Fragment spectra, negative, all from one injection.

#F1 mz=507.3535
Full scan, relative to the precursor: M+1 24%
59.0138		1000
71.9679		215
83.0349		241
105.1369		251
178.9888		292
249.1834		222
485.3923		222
Unknown. It comes off at 1534 s. Collision energy 30.

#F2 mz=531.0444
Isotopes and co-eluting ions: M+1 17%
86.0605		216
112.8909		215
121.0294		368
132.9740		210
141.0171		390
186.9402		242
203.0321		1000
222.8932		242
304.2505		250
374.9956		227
Not annotated. It comes off at 1506 s. Collision energy 30.

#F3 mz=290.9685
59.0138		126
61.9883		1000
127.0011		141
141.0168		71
No confident match or formula. It comes off at 1479 s. Collision energy 30.

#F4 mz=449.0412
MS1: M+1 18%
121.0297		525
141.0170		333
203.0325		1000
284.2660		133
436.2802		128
Unknown. It comes off at 1485 s. Collision energy 30.

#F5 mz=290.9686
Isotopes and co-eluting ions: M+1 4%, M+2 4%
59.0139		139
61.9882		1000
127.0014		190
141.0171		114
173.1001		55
Not annotated. It comes off at 1554 s. Collision energy 30.

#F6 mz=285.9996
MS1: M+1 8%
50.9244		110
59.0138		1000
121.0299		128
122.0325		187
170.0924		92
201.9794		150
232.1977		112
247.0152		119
No annotation. It comes off at 1481 s. Collision energy 30.

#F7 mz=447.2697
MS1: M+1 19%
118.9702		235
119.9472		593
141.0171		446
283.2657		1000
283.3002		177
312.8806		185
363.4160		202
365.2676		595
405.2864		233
No annotation. It comes off at 1521 s. Collision energy 30.

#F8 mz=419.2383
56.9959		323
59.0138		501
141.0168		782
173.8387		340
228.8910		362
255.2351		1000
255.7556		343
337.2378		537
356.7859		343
No confident match or formula. It comes off at 1511 s. Collision energy 30.

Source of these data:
Species: Caenorhabditis elegans
Acquired on: Thermo Orbitrap ID-X Tribrid
Genotype: wild type
Material: whole worms (day 1 adults)
Medium: NGM plates with OP50, 51 mM NaCl
Method: negative mode lipidomics, C18
Time: day 1 adult
Sample: sample source: C.Elegans tissue
Project: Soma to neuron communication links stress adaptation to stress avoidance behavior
